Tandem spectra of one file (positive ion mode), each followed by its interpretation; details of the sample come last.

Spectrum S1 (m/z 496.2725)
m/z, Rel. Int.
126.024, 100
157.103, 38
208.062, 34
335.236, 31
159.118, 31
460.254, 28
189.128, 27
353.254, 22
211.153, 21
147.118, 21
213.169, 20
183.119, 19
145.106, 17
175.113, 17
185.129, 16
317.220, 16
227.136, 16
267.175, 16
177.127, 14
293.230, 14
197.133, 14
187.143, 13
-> Ion formula C26H42NO6S+; adduct and structure open. Likely class: Steroids and steroid derivatives. Confidence 0.98. Elutes at 3.3 min.
Peak assignments: m/z 126.024 C2H8NO3S+ | m/z 145.106 C8H17S+ | m/z 147.118 C11H15+ | m/z 159.118 C12H15+ | m/z 175.113 C12H15O+ | m/z 177.127 C12H17O+ | m/z 183.119 C14H15+ | m/z 189.128 C13H17O+ | m/z 197.133 C15H17+ | m/z 208.062 C10H10NO4+ | m/z 211.153 C13H23S+ | m/z 213.169 C13H25S+ | m/z 267.175 C19H23O+ | m/z 335.236 C24H31O+ | m/z 353.254 C21H37O2S+ | m/z 460.254 C26H38NO4S+ (2 H2O lost)

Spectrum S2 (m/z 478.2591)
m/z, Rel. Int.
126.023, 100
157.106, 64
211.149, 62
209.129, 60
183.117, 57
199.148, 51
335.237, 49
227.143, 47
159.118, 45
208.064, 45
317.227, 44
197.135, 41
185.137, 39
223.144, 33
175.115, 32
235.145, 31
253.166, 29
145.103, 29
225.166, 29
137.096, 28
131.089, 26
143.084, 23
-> Ion formula C26H40NO5S+; adduct and structure open. Likely class: Steroids and steroid derivatives. Confidence 0.99. Elutes at 3.3 min.
Peak assignments: m/z 126.023 C2H8NO3S+ | m/z 131.089 C7H15S+ | m/z 137.096 C9H13O+ | m/z 145.103 C11H13+ | m/z 157.106 C9H17S+ | m/z 159.118 C12H15+ | m/z 175.115 C9H19OS+ | m/z 183.117 C14H15+ | m/z 185.137 C11H21S+ | m/z 199.148 C15H19+ | m/z 208.064 C7H14NO4S+ | m/z 211.149 C16H19+ | m/z 227.143 C16H19O+ | m/z 317.227 C24H29+ | m/z 335.237 C24H31O+

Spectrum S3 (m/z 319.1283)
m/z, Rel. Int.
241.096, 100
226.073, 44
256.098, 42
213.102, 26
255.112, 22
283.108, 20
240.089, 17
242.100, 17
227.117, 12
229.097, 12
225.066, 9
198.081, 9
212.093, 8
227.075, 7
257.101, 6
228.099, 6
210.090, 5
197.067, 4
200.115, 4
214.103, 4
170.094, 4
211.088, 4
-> C16H19N2O5+; most likely C16H18N2O5 as [M+H]+. No structure assigned. Confidence 0.93. Elutes at 3.3 min.
Peak assignments: m/z 212.093 C10H14NO4+ | m/z 213.102 C13H13N2O+ | m/z 225.066 C13H9N2O2+ (C3H10O3 lost) | m/z 226.073 C10H12NO5+ (C6H7N lost) | m/z 227.117 C14H15N2O+ (C2H4O4 lost) | m/z 229.097 C13H13N2O2+ (C3H6O3 lost) | m/z 240.089 C11H14NO5+ (C5H5N lost) | m/z 241.096 C14H13N2O2+ (C2H6O3 lost) | m/z 255.112 C15H15N2O2+ (CH2O2 + H2O lost) | m/z 256.098 C15H14NO3+ (CH5NO2 lost) | m/z 283.108 C16H15N2O3+ (2 H2O lost)
Ranked candidates for C16H18N2O5 [M+H]+: C=CC1=C(C)C(O)(C=C2NC(=O)C(CCC(=O)O)=C2C)NC1=O (0.10) | C=CC1=C(C)C(=O)NC1(O)C=C1NC(=O)C(CCC(=O)O)=C1C (0.08) | C=CC1=C(C)C(=O)NC1=CC1(O)NC(=O)C(CCC(=O)O)=C1C (0.05) | other (0.77)

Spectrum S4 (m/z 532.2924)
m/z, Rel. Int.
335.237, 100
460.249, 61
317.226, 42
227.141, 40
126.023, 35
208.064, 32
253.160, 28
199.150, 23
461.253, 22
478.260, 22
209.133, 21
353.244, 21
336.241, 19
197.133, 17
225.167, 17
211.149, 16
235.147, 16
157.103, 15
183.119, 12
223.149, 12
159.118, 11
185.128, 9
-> C26H46NO8S+; most likely C26H45NO8S as [M+H]+. No structure assigned. Likely class: Steroids and steroid derivatives. Confidence 0.98. Elutes at 3.4 min.
Peak assignments: m/z 126.023 C2H8NO3S+ | m/z 157.103 C12H13+ | m/z 159.118 C12H15+ | m/z 183.119 C14H15+ | m/z 197.133 C15H17+ | m/z 199.150 C15H19+ | m/z 208.064 C7H14NO4S+ | m/z 209.133 C16H17+ | m/z 211.149 C16H19+ | m/z 223.149 C17H19+ | m/z 225.167 C14H25S+ | m/z 235.147 C18H19+ | m/z 317.226 C24H29+ | m/z 335.237 C24H31O+
Ranked candidates for C26H45NO8S [M+H]+: CC(CCC(=O)NCCS(=O)(=O)O)C1CCC2(O)C3C(O)CC4CC(O)CC(O)C4(C)C3CCC12C (0.04) | CC(CCC(=O)NCCS(=O)(=O)O)C1CCC2C3C(O)C(O)C4CC(O)CCC4(C)C3CC(O)C12C (in silico) (0.03) | CC(CCC(=O)NCCS(=O)(=O)O)C1CCC2C3C(O)CC4CC(O)CC(O)C4(C)C3CC(O)C12C (in silico) (0.03) | other (0.90)

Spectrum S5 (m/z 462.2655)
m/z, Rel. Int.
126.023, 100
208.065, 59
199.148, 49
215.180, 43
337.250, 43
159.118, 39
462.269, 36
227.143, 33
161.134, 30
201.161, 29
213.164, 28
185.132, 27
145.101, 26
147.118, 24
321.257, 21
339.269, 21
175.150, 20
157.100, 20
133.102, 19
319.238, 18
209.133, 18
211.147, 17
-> Level 3: related to the [M+H-2H2O]+ ion of Taurodeoxycholic acid, CC(CCC(=O)NCCS(=O)(=O)O)C1CCC2C3CCC4CC(O)CCC4(C)C3CC(O)C12C, with -H2 (-2.0157 Da). That gives C26H40NO4S+. The scaffold is a hypothesis. Elutes at 3.4 min.
Peak assignments: m/z 126.023 C2H8NO3S+ | m/z 133.102 C10H13+ | m/z 145.101 C11H13+ | m/z 147.118 C11H15+ | m/z 157.100 C12H13+ | m/z 159.118 C12H15+ | m/z 161.134 C12H17+ | m/z 175.150 C13H19+ | m/z 185.132 C14H17+ | m/z 199.148 C15H19+ | m/z 208.065 C7H14NO4S+ | m/z 209.133 C16H17+ | m/z 211.147 C16H19+ | m/z 213.164 C16H21+ | m/z 215.180 C16H23+ | m/z 227.143 C16H19O+ | m/z 321.257 C24H33+ | m/z 339.269 C24H35O+ | m/z 462.269 C26H40NO4S+ (precursor)

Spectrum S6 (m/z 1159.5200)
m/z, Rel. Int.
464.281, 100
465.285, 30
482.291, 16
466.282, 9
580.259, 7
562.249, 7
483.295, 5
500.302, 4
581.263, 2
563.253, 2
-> Level 3: C26H45NO9S2 | [2M+H]+ | CC12C(O)CC3C(CCC4CC(OS(=O)(=O)O)CCC43C)C1CCC2C(C)CCC(=O)NCCS(=O)(=O)O or isomer. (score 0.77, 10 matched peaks). Elutes at 3.6 min.

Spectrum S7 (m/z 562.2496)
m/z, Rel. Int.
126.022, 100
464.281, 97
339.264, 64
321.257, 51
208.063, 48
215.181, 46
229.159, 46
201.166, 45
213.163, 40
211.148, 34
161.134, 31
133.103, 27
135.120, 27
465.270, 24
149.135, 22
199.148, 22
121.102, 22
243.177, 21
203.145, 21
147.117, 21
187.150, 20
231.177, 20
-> C26H44NO8S2+; most likely C26H45NO9S2 as [M+H-H2O]+. No structure assigned. Likely class: Steroids and steroid derivatives. Confidence 0.92. Elutes at 3.6 min.
Peak assignments: m/z 121.102 C9H13+ | m/z 126.022 C2H8NO3S+ | m/z 133.103 C10H13+ | m/z 147.117 C11H15+ | m/z 161.134 C12H17+ | m/z 187.150 C14H19+ | m/z 199.148 C15H19+ | m/z 201.166 C12H25S+ | m/z 203.145 C14H19O+ | m/z 211.148 C16H19+ | m/z 213.163 C16H21+ | m/z 215.181 C16H23+ | m/z 229.159 C16H21O+ | m/z 321.257 C24H33+ | m/z 465.270 C26H41O5S+ (H3NO3S lost)
Ranked candidates for C26H45NO9S2 [M+H-H2O]+: Taurochenodeoxycholic acid 3-sulfate, CC(CCC(=O)NCCS(=O)(=O)O)C1CCC2C3C(O)CC4CC(OS(=O)(=O)O)CCC4(C)C3CCC12C (0.30) | Taurochenodeoxycholic acid 7-sulfate, CC(CCC(=O)NCCS(=O)(=O)O)C1CCC2C3C(OS(=O)(=O)O)CC4CC(O)CCC4(C)C3CCC12C (0.04) | other (0.66)

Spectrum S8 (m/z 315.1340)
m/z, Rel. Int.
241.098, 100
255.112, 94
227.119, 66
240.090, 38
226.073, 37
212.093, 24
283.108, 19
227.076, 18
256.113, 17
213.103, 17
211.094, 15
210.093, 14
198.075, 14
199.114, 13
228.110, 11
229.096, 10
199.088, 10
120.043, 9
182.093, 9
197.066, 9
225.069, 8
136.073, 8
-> C17H19N2O4+; most likely C17H18N2O4 as [M+H]+. No structure assigned. Confidence 0.90. Elutes at 4.2 min.
Peak assignments: m/z 120.043 C7H6NO+ | m/z 198.075 C9H12NO4+ | m/z 199.088 C12H11N2O+ | m/z 199.114 C14H15O+ | m/z 210.093 C14H12NO+ | m/z 212.093 C10H14NO4+ | m/z 213.103 C13H13N2O+ | m/z 227.119 C14H15N2O+ (C3H4O3 lost) | m/z 229.096 C13H13N2O2+ (C4H6O2 lost) | m/z 241.098 C14H13N2O2+ (C3H6O2 lost) | m/z 255.112 C15H15N2O2+ (C2H4O2 lost) | m/z 283.108 C16H15N2O3+ (CH4O lost)

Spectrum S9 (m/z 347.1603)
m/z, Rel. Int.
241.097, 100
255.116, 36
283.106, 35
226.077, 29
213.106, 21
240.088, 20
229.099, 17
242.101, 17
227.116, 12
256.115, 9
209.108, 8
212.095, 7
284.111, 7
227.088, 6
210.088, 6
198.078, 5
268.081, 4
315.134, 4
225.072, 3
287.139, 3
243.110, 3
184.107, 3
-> C18H23N2O5+; most likely C18H22N2O5 as [M+H]+. No structure assigned. Confidence 0.93. Elutes at 4.2 min.
Peak assignments: m/z 198.078 C9H12NO4+ | m/z 209.108 C14H13N2+ | m/z 229.099 C13H13N2O2+ | m/z 240.088 C11H14NO5+ | m/z 241.097 C14H13N2O2+ | m/z 283.106 C16H15N2O3+ (C2H8O2 lost)

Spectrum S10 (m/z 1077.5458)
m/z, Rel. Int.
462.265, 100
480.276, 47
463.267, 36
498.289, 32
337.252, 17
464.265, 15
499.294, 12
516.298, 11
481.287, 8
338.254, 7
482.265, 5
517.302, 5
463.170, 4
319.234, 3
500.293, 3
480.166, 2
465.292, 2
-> Not annotated. Elutes at 4.2 min.

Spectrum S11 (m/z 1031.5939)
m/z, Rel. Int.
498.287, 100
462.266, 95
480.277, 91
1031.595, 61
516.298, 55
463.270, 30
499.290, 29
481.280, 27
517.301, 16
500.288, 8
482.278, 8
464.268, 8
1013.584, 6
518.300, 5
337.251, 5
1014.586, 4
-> Ion formula C52H91N2O14S2+; adduct and structure open. Likely class: Steroids and steroid derivatives. Confidence 1.00. Elutes at 4.2 min.
Peak assignments: m/z 1013.584 C52H89N2O13S2+ (H2O lost) | m/z 1031.595 C52H91N2O14S2+ (precursor)

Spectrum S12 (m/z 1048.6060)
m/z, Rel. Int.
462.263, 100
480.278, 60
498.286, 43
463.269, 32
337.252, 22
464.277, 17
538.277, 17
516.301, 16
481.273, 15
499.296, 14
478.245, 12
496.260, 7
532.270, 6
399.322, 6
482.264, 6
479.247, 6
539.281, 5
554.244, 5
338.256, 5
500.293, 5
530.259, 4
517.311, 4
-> Ion formula C52H94N3O14S2+; adduct and structure open. Another ion of the same compound would help confirm this. Confidence 0.97. Elutes at 4.5 min.
Peak assignments: m/z 399.322 C22H43N2O4+

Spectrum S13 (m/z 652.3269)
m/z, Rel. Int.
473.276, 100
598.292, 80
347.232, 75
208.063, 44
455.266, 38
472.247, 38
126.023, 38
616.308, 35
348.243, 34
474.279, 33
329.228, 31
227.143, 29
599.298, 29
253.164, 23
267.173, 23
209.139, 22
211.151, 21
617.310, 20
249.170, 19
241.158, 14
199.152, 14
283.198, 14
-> Unknown. Elutes at 4.5 min.

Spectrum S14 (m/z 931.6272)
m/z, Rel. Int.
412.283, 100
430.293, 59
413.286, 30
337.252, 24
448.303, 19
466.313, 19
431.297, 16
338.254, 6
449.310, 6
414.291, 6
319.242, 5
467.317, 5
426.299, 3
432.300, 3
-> Ion formula C52H87N2O12+; adduct and structure open. Likely class: Steroids and steroid derivatives. Confidence 1.00. Elutes at 4.6 min.
Peak assignments: m/z 319.242 C24H31+ | m/z 466.313 C33H40NO+
Ranked candidates for C26H43NO6 [2M+H]+: glycocholic acid, CC(CCC(=O)NCC(=O)O)C1CCC2C3C(O)CC4CC(O)CCC4(C)C3CC(O)C12C (0.30) | other (0.70)

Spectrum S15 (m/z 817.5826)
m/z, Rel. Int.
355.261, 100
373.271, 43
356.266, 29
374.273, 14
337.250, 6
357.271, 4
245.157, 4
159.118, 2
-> Ion formula C48H81O10+; adduct and structure open. Likely class: Steroids and steroid derivatives. Confidence 1.00. Elutes at 5.0 min.
Peak assignments: m/z 355.261 C24H35O2+
Ranked candidates for C24H40O5 [2M+H]+: cholic acid, CC(CCC(=O)O)C1CCC2C3C(O)CC4CC(O)CCC4(C)C3CC(O)C12C (0.30) | other (0.70)

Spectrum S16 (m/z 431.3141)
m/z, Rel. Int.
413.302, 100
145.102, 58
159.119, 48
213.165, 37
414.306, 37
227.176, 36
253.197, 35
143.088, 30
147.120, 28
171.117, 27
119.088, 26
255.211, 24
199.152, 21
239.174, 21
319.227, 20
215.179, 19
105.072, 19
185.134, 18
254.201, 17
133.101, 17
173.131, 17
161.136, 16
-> [M+H-2H2O]+ of C27H46O6; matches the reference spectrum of CC(CCCC(CO)C(=O)O)C1CCC2C3C(O)CC4CC(O)CCC4(C)C3CC(O)C12C. Ambiguous: Varanic acid (CC(CCC(O)C(C)C(=O)O)C1CCC2C3C(O)CC4CC(O)CCC4(C)C3CC(O)C12C) fits too. Elutes at 5.0 min.
Peak assignments: m/z 133.101 C10H13+ | m/z 145.102 C11H13+ | m/z 171.117 C13H15+ | m/z 185.134 C14H17+ | m/z 213.165 C16H21+ | m/z 215.179 C16H23+ | m/z 255.211 C19H27+ | m/z 319.227 C20H31O3+ | m/z 413.302 C27H41O3+ (H2O lost)

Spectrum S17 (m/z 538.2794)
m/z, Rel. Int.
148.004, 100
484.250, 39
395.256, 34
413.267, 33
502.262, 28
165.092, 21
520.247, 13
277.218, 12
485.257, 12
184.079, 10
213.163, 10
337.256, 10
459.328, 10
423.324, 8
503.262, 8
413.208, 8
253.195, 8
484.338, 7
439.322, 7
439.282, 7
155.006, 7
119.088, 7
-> [M+Na]+ of C26H45NO7S: Taurocholic acid, CC(CCC(=O)NCCS(=O)(=O)O)C1CCC2C3C(O)CC4CC(O)CCC4(C)C3CC(O)C12C, or an isomer much like it. Likely class: Steroids and steroid derivatives. Confidence 0.93. Elutes at 5.1 min.
Peak assignments: m/z 119.088 C6H15S+ | m/z 165.092 C10H13O2+ | m/z 277.218 C18H29O2+
Ranked candidates for C26H45NO7S [M+Na]+: Taurocholic acid, CC(CCC(=O)NCCS(=O)(=O)O)C1CCC2C3C(O)CC4CC(O)CCC4(C)C3CC(O)C12C (0.48) | CC(CCC(=O)NCCS(=O)(=O)O)C1CCC2C3C(O)CC4CC(O)CCC4(C)C3(O)CCC12C (0.05) | CC(CCC(=O)NCCS(=O)(=O)O)C1CCC2(O)C3C(O)CC4CC(O)CCC4(C)C3CCC12C (0.04) | CC(CCC(=O)NCCS(=O)(=O)O)C1C(O)CC2C3C(O)CC4CC(O)CCC4(C)C3CCC21C (0.03) | other (0.40)

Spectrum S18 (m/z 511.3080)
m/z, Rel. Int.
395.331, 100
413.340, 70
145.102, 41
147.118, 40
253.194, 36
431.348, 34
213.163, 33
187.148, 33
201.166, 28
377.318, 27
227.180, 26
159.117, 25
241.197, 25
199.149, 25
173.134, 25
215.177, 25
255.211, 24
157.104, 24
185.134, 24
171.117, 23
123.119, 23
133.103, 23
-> Level 3: related to the [M+H-2H2O]+ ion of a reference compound, CC(CCCC(C)(O)COS(=O)(=O)O)C1CCC2C3C(O)CC4CC(O)CCC4(C)C3CC(O)C12C, with +CH2 (+14.0157 Da). That gives C28H47O6S+. Probably one more CH2 (methylated form or homolog); the site is not known. The formula is firmer than the structure. Elutes at 5.1 min.
Peak assignments: m/z 133.103 C10H13+ | m/z 145.102 C11H13+ | m/z 147.118 C11H15+ | m/z 157.104 C9H17S+ | m/z 159.117 C12H15+ | m/z 171.117 C13H15+ | m/z 173.134 C13H17+ | m/z 185.134 C14H17+ | m/z 187.148 C14H19+ | m/z 199.149 C15H19+ | m/z 213.163 C16H21+ | m/z 227.180 C17H23+ | m/z 241.197 C18H25+ | m/z 253.194 C19H25+ | m/z 255.211 C19H27+ | m/z 413.340 C28H45O2+ (H2O4S lost)

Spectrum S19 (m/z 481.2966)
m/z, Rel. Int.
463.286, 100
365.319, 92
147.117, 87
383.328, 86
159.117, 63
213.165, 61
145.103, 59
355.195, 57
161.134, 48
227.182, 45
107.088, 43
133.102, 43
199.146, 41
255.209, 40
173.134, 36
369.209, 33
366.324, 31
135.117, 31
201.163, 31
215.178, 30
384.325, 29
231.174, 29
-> Level 3: related to the [M+H-2H2O]+ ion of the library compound, CC(CCCC(C)(O)COS(=O)(=O)O)C1CCC2C3C(O)CC4CC(O)CCC4(C)C3CC(O)C12C, with -O (-15.9949 Da). Ion formula C27H45O5S+. The link is tentative. Elutes at 5.4 min.
Peak assignments: m/z 133.102 C10H13+ | m/z 135.117 C10H15+ | m/z 147.117 C11H15+ | m/z 159.117 C12H15+ | m/z 161.134 C12H17+ | m/z 173.134 C13H17+ | m/z 201.163 C15H21+ | m/z 213.165 C16H21+ | m/z 215.178 C16H23+ | m/z 463.286 C27H43O4S+ (H2O lost)

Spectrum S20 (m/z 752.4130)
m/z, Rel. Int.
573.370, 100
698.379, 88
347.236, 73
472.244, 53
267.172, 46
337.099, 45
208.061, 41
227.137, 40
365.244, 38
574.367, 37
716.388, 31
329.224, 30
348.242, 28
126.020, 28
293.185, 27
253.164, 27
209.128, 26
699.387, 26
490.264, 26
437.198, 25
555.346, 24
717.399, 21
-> Unassigned. Elutes at 5.5 min.

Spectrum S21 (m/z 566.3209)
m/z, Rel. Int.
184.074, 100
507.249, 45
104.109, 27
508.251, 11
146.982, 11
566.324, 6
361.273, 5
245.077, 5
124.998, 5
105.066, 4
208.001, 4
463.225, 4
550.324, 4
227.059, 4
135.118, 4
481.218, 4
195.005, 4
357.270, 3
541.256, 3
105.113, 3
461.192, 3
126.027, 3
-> Ion formula C28H50NNaO7P+; adduct and structure open. Likely class: Glycerophospholipids. Confidence 1.00. Elutes at 5.8 min.
Peak assignments: m/z 104.109 C5H14NO+ | m/z 146.982 C2H5NaO4P+ | m/z 463.225 C23H37NaO6P+ | m/z 507.249 C25H41NaO7P+ (C3H9N lost) | m/z 566.324 C28H50NNaO7P+ (precursor)

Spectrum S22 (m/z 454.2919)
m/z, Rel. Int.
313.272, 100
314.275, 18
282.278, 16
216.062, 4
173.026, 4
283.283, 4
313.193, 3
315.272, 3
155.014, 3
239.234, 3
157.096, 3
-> LPE 16:0, C21H44NO7P, [M+H]+; lysophosphatidylethanolamine by its class-specific fragments. Elutes at 5.8 min.
Peak assignments: m/z 216.062 C5H15NO6P+ | m/z 282.278 C18H36NO+ | m/z 313.272 C19H37O3+

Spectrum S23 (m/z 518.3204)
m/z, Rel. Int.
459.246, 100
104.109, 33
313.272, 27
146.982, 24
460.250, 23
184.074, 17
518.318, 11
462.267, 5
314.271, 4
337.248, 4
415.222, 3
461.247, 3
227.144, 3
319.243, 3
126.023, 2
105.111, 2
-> [M+Na]+ of LPC 16:0, C24H50NO7P. Confidence 0.95. Elutes at 5.9 min.
Peak assignments: m/z 104.109 C5H14NO+ | m/z 146.982 C2H5NaO4P+ | m/z 313.272 C19H37O3+ | m/z 314.271 C18H36NO3+ | m/z 459.246 C21H41NaO7P+ (C3H9N lost) | m/z 518.318 C24H50NNaO7P+ (precursor)

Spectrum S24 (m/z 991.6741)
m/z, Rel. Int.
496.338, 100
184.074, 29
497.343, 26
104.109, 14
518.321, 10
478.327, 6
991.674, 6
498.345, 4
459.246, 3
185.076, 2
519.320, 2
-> Ion formula C48H101N2O14P2+; adduct and structure open. Likely class: Glycerophospholipids. Confidence 0.98. Elutes at 5.9 min.
Peak assignments: m/z 104.109 C5H14NO+ | m/z 184.074 C5H15NO4P+ | m/z 991.674 C48H101N2O14P2+ (precursor)

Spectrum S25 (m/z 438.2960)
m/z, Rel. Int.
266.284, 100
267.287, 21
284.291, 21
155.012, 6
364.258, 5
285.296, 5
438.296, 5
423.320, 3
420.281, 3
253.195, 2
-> C21H45NO6P+; most likely C21H44NO6P as [M+H]+. No structure assigned. Likely class: Glycerophospholipids. Confidence 0.98. Elutes at 6.0 min.
Peak assignments: m/z 266.284 C18H36N+ | m/z 438.296 C21H45NO6P+ (precursor)

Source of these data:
Source given for the study: animalia
Acquired on: maXis
Preparation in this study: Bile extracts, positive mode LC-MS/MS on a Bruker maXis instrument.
Material: bile
Method: positive mode LC-MS/MS, maXis
Dataset: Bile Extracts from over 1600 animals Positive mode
Keywords: Bile Acids, Animals, Bile Salts
